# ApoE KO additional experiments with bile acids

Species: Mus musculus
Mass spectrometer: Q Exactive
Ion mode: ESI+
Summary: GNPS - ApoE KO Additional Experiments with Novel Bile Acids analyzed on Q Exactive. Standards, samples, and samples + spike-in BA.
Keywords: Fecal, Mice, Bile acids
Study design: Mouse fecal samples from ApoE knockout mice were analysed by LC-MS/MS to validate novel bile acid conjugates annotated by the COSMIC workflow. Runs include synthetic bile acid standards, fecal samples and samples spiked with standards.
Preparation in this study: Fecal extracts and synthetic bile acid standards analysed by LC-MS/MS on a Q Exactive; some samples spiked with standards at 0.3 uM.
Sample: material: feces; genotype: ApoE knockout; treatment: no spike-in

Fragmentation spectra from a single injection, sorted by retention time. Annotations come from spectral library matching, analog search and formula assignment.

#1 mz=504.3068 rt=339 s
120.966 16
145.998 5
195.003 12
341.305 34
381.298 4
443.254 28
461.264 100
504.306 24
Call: C23H48NO7P, seen as [M+Na]+: LPE 18:0. Compound class: lysophosphatidylethanolamine.
Fragment ions: 145.998: C2H6NNaO3P+ | 195.003: C3H9NaO6P+ | 341.305: C21H41O3+ | 381.298: C21H42NaO4+ | 443.254: C21H41NaO6P+ loss of C2H7NO | 461.264: C21H43NaO7P+ loss of C2H5N | 504.306: precursor

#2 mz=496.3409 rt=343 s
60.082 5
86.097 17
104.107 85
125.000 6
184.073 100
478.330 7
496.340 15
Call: Lipid: LPC 16:0 (C24H50NO7P, [M+H]+).
Fragment ions: 60.082: C3H10N+ | 86.097: C5H12N+ | 104.107: C5H14NO+ | 125.000: C2H6O4P+ | 184.073: C5H15NO4P+ | 478.330: C24H49NO6P+ loss of H2O | 496.340: precursor

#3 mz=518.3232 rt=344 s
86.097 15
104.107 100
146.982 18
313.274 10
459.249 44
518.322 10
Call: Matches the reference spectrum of LPC 16:0: C24H50NO7P, ion [M+Na]+. Class: lysophosphatidylcholine.
Fragment ions: 86.097: C5H12N+ | 104.107: C5H14NO+ | 146.982: C2H5NaO4P+ | 313.274: C19H37O3+ | 459.249: C21H41NaO7P+ loss of C3H9N | 518.322: precursor

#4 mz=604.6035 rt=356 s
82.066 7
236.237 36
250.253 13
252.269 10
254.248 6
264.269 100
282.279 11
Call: [M+H-H2O]+ of Cer 40:1;O2, C40H79NO3 (rule-based lipid annotation). Only the total of carbons and double bonds is known.
Fragment ions: 82.066: C5H8N+ | 236.237: C16H30N+ | 250.253: C17H32N+ | 252.269: C17H34N+ | 254.248: C16H32NO+ | 264.269: C18H34N+ | 282.279: C18H36NO+

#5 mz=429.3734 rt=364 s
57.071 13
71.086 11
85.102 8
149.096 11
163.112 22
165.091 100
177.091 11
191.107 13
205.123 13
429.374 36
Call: Composition C29H49O2+; not identified further. Class: Prenol lipids.
Fragment ions: 57.071: C4H9+ | 71.086: C5H11+ | 85.102: C6H13+ | 149.096: C10H13O+ | 163.112: C11H15O+ | 165.091: C10H13O2+ | 177.091: C11H13O2+ | 191.107: C12H15O2+ | 205.123: C13H17O2+ | 429.374: precursor

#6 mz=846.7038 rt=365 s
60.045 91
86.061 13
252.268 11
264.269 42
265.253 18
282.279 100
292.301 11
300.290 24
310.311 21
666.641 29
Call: Ion C48H96NO10+, likely [M+H]+ of C48H95NO10; structure open.
Fragment ions: 60.045: C2H6NO+ | 86.061: C4H8NO+ | 252.268: C17H34N+ | 264.269: C18H34N+ | 265.253: C18H33O+ | 282.279: C18H36NO+ | 292.301: C20H38N+ | 300.290: C18H38NO2+ | 310.311: C20H40NO+ | 666.641: C42H84NO4+

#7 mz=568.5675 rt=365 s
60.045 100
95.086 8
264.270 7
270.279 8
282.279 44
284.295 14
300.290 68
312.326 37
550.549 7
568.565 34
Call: Composition C36H74NO3+; not identified further.
Ranked candidates for C36H75NO4 [M+H-H2O]+: CCCCCCCCCCCCCCCCCC(O)NC(CO)C(O)C(O)CCCCCCCCCCCCCC (in silico) 17% | not listed 83%
Fragment ions: 60.045: C2H6NO+ | 95.086: C7H11+ | 264.270: C18H34N+ | 270.279: C17H36NO+ | 282.279: C18H36NO+ | 284.295: C18H38NO+ | 300.290: C18H38NO2+ | 312.326: C20H42NO+ | 568.565: precursor

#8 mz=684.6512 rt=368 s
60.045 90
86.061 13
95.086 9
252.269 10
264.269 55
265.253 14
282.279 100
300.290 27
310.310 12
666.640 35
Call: Ion C42H86NO5+, likely [M+H]+ of C42H85NO5; structure open. Class: Sphingolipids.
Fragment ions: 60.045: C2H6NO+ | 86.061: C4H8NO+ | 95.086: C7H11+ | 252.269: C17H34N+ | 264.269: C18H34N+ | 265.253: C18H33O+ | 282.279: C18H36NO+ | 300.290: C18H38NO2+ | 310.310: C20H40NO+ | 666.640: C42H84NO4+ loss of H2O

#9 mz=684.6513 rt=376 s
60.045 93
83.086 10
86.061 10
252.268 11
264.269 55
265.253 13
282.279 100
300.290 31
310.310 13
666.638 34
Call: Ion C42H86NO5+, likely [M+H]+ of C42H85NO5; structure open. Class: Sphingolipids.
Fragment ions: 60.045: C2H6NO+ | 83.086: C6H11+ | 86.061: C4H8NO+ | 252.268: C17H34N+ | 264.269: C18H34N+ | 265.253: C18H33O+ | 282.279: C18H36NO+ | 300.290: C18H38NO2+ | 666.638: C42H84NO4+ loss of H2O

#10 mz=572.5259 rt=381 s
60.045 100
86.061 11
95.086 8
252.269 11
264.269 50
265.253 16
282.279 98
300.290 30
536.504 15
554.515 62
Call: Ion C34H70NO5+, likely [M+H]+ of C34H69NO5; structure open. Class: Sphingolipids.
Fragment ions: 60.045: C2H6NO+ | 86.061: C4H8NO+ | 95.086: C7H11+ | 252.269: C17H34N+ | 264.269: C18H34N+ | 265.253: C18H33O+ | 282.279: C18H36NO+ | 300.290: C18H38NO2+ | 536.504: C34H66NO3+ loss of 2 H2O | 554.515: C34H68NO4+ loss of H2O

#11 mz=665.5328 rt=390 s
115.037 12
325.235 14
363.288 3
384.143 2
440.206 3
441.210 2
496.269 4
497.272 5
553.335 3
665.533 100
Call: No confident match or formula.

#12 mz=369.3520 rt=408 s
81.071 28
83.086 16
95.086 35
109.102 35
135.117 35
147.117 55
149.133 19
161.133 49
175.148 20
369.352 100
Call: Composition C27H45+; not identified further. Class: Steroids and steroid derivatives.
Fragment ions: 81.071: C6H9+ | 83.086: C6H11+ | 95.086: C7H11+ | 109.102: C8H13+ | 135.117: C10H15+ | 147.117: C11H15+ | 149.133: C11H17+ | 161.133: C12H17+ | 175.148: C13H19+ | 369.352: precursor

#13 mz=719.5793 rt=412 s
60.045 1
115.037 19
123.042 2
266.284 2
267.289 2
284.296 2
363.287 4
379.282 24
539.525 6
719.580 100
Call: Unassigned.

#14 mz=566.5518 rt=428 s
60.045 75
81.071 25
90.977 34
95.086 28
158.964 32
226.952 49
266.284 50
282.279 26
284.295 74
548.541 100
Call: Ion C36H72NO3+, likely [M+H]+ of C36H71NO3; structure open. Class: Sphingolipids.
Fragment ions: 60.045: C2H6NO+ | 81.071: C6H9+ | 95.086: C7H11+ | 266.284: C18H36N+ | 282.279: C18H36NO+ | 284.295: C18H38NO+ | 548.541: C36H70NO2+ loss of H2O

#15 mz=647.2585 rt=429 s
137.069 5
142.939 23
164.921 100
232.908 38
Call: No confident match or formula.

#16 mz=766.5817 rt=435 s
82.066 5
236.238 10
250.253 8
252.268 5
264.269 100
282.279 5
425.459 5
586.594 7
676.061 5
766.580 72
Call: Unassigned.

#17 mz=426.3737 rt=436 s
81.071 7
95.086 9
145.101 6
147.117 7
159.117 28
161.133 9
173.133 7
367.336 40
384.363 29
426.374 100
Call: Best ion formula, uncertain: C29H48NO+. Class: Steroids and steroid derivatives.
Ranked candidates: CC(=O)NC1CCC2(C)C(=CC=C3C2CCC2(C)C3CCC2C(C)CCCC(C)C)C1 as [M+H]+ 7% | CC(=O)NC1CC2C3CCC(C(C)CCCC(C)C)C3(C)CCC2C2(C)CCC(O)CC12O as [M+H-2H2O]+ 4% | not listed 89%
Fragment ions: 81.071: C6H9+ | 95.086: C7H11+ | 145.101: C11H13+ | 147.117: C11H15+ | 159.117: C12H15+ | 161.133: C12H17+ | 173.133: C13H17+ | 367.336: C27H43+ loss of C2H5NO | 384.363: C27H46N+ loss of C2H2O | 426.374: precursor

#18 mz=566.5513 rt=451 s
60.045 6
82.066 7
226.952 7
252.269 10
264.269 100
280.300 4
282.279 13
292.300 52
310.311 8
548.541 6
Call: ceramide; Cer 36:1;O2; C36H71NO3; [M+H]+.
Fragment ions: 60.045: C2H6NO+ | 82.066: C5H8N+ | 252.269: C17H34N+ | 264.269: C18H34N+ | 280.300: C19H38N+ | 282.279: C18H36NO+ | 292.300: C20H38N+ | 310.311: C20H40NO+ | 548.541: C36H70NO2+ loss of H2O

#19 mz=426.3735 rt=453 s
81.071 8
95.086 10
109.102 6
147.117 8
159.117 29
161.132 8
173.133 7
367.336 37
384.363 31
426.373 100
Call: Best ion formula, uncertain: C29H48NO+. Class: Steroids and steroid derivatives.
Ranked candidates: CC(=O)NC1CCC2(C)C(=CC=C3C2CCC2(C)C3CCC2C(C)CCCC(C)C)C1 as [M+H]+ 7% | CC(=O)NC1CC2C3CCC(C(C)CCCC(C)C)C3(C)CCC2C2(C)CCC(O)CC12O as [M+H-2H2O]+ 4% | not listed 89%
Fragment ions: 81.071: C6H9+ | 95.086: C7H11+ | 109.102: C8H13+ | 147.117: C11H15+ | 159.117: C12H15+ | 161.132: C12H17+ | 173.133: C13H17+ | 367.336: C27H43+ loss of C2H5NO | 384.363: C27H46N+ loss of C2H2O | 426.373: precursor

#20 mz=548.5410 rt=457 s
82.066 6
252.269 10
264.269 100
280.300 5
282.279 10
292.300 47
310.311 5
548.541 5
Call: Fragments are those of a ceramide. Mass fits Cer 36:1;O2, C36H71NO3, as [M+H-H2O]+.
Fragment ions: 82.066: C5H8N+ | 252.269: C17H34N+ | 264.269: C18H34N+ | 280.300: C19H38N+ | 282.279: C18H36NO+ | 292.300: C20H38N+ | 310.311: C20H40NO+ | 548.541: precursor

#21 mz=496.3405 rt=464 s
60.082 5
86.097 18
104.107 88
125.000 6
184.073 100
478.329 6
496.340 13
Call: lysophosphatidylcholine; LPC 16:0; C24H50NO7P; [M+H]+.
Fragment ions: 60.082: C3H10N+ | 86.097: C5H12N+ | 104.107: C5H14NO+ | 125.000: C2H6O4P+ | 184.073: C5H15NO4P+ | 478.329: C24H49NO6P+ loss of H2O | 496.340: precursor

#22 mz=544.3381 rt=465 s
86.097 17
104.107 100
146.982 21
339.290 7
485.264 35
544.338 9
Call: C26H52NO7P, seen as [M+Na]+: LPC 18:1. Belongs to lysophosphatidylcholine.
Fragment ions: 86.097: C5H12N+ | 104.107: C5H14NO+ | 146.982: C2H5NaO4P+ | 339.290: C21H39O3+ | 485.264: C23H43NaO7P+ loss of C3H9N | 544.338: precursor

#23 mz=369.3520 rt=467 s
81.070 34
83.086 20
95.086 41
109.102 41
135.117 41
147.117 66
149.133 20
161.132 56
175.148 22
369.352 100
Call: Composition C27H45+; not identified further. Class: Steroids and steroid derivatives.
Fragment ions: 81.070: C6H9+ | 83.086: C6H11+ | 95.086: C7H11+ | 109.102: C8H13+ | 135.117: C10H15+ | 147.117: C11H15+ | 149.133: C11H17+ | 161.132: C12H17+ | 175.148: C13H19+ | 369.352: precursor

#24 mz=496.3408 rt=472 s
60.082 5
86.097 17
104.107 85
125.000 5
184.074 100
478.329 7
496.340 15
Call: Level 3: LPC 16:0 | C24H50NO7P | [M+H]+.
Fragment ions: 60.082: C3H10N+ | 86.097: C5H12N+ | 104.107: C5H14NO+ | 125.000: C2H6O4P+ | 184.074: C5H15NO4P+ | 478.329: C24H49NO6P+ loss of H2O | 496.340: precursor

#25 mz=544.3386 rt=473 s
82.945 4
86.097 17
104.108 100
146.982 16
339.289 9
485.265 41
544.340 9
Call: Lipid LPC 18:1 (C26H52NO7P, [M+Na]+), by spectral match. (lysophosphatidylcholine).
Fragment ions: 86.097: C5H12N+ | 104.108: C5H14NO+ | 146.982: C2H5NaO4P+ | 485.265: C23H43NaO7P+ loss of C3H9N | 544.340: precursor

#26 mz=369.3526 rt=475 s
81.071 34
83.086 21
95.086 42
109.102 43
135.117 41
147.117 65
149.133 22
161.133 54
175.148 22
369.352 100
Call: Composition C27H45+; not identified further. Class: Steroids and steroid derivatives.
Fragment ions: 81.071: C6H9+ | 83.086: C6H11+ | 95.086: C7H11+ | 109.102: C8H13+ | 135.117: C10H15+ | 147.117: C11H15+ | 149.133: C11H17+ | 161.133: C12H17+ | 175.148: C13H19+ | 369.352: precursor

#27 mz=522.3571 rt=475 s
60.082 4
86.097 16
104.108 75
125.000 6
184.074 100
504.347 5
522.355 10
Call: Lipid: LPC 18:1 (C26H52NO7P, [M+H]+).
Fragment ions: 60.082: C3H10N+ | 86.097: C5H12N+ | 104.108: C5H14NO+ | 125.000: C2H6O4P+ | 184.074: C5H15NO4P+ | 504.347: C26H51NO6P+ loss of H2O | 522.355: precursor

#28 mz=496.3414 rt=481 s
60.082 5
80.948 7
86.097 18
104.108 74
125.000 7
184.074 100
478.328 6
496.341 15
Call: Fragments are those of a lysophosphatidylcholine. Mass fits LPC 16:0, C24H50NO7P, as [M+H]+.
Fragment ions: 60.082: C3H10N+ | 86.097: C5H12N+ | 104.108: C5H14NO+ | 125.000: C2H6O4P+ | 184.074: C5H15NO4P+ | 496.341: precursor

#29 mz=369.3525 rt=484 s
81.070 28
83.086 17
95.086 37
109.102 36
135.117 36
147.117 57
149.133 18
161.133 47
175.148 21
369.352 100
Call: Composition C27H45+; not identified further. Class: Steroids and steroid derivatives.
Fragment ions: 81.070: C6H9+ | 83.086: C6H11+ | 95.086: C7H11+ | 109.102: C8H13+ | 135.117: C10H15+ | 147.117: C11H15+ | 149.133: C11H17+ | 161.133: C12H17+ | 175.148: C13H19+ | 369.352: precursor

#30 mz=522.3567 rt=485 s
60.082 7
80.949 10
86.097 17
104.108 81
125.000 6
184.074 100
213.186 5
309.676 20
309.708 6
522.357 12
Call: Lipid: LPC 18:1 (C26H52NO7P, [M+H]+).
Fragment ions: 60.082: C3H10N+ | 86.097: C5H12N+ | 104.108: C5H14NO+ | 125.000: C2H6O4P+ | 184.074: C5H15NO4P+ | 213.186: C13H25O2+ | 522.357: precursor

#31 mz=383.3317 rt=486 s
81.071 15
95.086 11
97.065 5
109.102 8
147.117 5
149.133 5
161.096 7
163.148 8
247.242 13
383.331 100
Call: Level 3: C27H42O | [M+H]+ | Cholest-4,6-Dien-3-One or isomer | C(CC(C)C)CC(C)C1CCC2C3C=CC4=CC(=O)CCC4(C)C3CCC12C Alternative with the same formula: CC(C)CCCC(C)C1CCC2C3=CC=C4CC(=O)CCC4(C)C3CCC21C. (Steroids and steroid derivatives).
Fragment ions: 81.071: C6H9+ | 95.086: C7H11+ | 97.065: C6H9O+ | 109.102: C8H13+ | 147.117: C11H15+ | 149.133: C11H17+ | 161.096: C11H13O+ | 163.148: C12H19+ | 247.242: C18H31+ | 383.331: precursor

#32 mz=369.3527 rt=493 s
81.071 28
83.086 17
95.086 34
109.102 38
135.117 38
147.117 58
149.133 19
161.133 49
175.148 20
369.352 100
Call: Composition C27H45+; not identified further. Class: Steroids and steroid derivatives.
Fragment ions: 81.071: C6H9+ | 83.086: C6H11+ | 95.086: C7H11+ | 109.102: C8H13+ | 135.117: C10H15+ | 147.117: C11H15+ | 149.133: C11H17+ | 161.133: C12H17+ | 175.148: C13H19+ | 369.352: precursor

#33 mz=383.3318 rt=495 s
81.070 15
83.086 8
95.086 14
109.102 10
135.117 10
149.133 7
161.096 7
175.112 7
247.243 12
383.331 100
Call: Ion C27H43O+, likely [M+H]+ of C27H42O; structure open. Class: Steroids and steroid derivatives.
Ranked candidates for C27H42O [M+H]+: 3,5-cholestadien-7-one, CC(C)CCCC(C)C1CCC2C3C(=O)C=C4C=CCCC4(C)C3CCC12C 20% | CC(C)CCCC(C)C1CCC2C3=CC=C4CC(=O)CCC4(C)C3CCC21C 18% | not listed 62%
Fragment ions: 81.070: C6H9+ | 83.086: C6H11+ | 95.086: C7H11+ | 109.102: C8H13+ | 135.117: C10H15+ | 149.133: C11H17+ | 161.096: C11H13O+ | 175.112: C12H15O+ | 247.243: C18H31+ | 383.331: precursor

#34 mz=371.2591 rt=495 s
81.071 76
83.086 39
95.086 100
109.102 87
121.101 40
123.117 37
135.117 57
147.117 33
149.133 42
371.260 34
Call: Composition C24H35O3+; not identified further.
Fragment ions: 81.071: C6H9+ | 83.086: C6H11+ | 95.086: C7H11+ | 109.102: C8H13+ | 121.101: C9H13+ | 123.117: C9H15+ | 135.117: C10H15+ | 147.117: C11H15+ | 149.133: C11H17+ | 371.260: precursor

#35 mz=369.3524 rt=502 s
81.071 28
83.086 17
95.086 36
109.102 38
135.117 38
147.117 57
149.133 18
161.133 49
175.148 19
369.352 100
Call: Composition C27H45+; not identified further. Class: Steroids and steroid derivatives.
Fragment ions: 81.071: C6H9+ | 83.086: C6H11+ | 95.086: C7H11+ | 109.102: C8H13+ | 135.117: C10H15+ | 147.117: C11H15+ | 149.133: C11H17+ | 161.133: C12H17+ | 175.148: C13H19+ | 369.352: precursor

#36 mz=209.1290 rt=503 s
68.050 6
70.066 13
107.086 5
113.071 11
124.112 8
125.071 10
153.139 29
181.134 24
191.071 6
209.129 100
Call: Composition C11H17N2O2+; not identified further. Class: Carboxylic acids and derivatives.
Fragment ions: 68.050: C4H6N+ | 70.066: C4H8N+ | 107.086: C8H11+ | 113.071: C5H9N2O+ loss of C6H8O | 124.112: C8H14N+ loss of C3H3NO2 | 125.071: C6H9N2O+ loss of C5H8O | 153.139: C9H17N2+ loss of C2O2 | 181.134: C10H17N2O+ loss of CO | 209.129: precursor

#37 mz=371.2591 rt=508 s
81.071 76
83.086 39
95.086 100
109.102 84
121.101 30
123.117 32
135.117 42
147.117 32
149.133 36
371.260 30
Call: Composition C24H35O3+; not identified further.
Fragment ions: 81.071: C6H9+ | 83.086: C6H11+ | 95.086: C7H11+ | 109.102: C8H13+ | 121.101: C9H13+ | 123.117: C9H15+ | 135.117: C10H15+ | 147.117: C11H15+ | 149.133: C11H17+ | 371.260: precursor

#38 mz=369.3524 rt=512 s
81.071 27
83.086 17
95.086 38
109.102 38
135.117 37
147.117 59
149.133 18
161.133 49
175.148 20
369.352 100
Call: Composition C27H45+; not identified further. Class: Steroids and steroid derivatives.
Fragment ions: 81.071: C6H9+ | 83.086: C6H11+ | 95.086: C7H11+ | 109.102: C8H13+ | 135.117: C10H15+ | 147.117: C11H15+ | 149.133: C11H17+ | 161.133: C12H17+ | 175.148: C13H19+ | 369.352: precursor
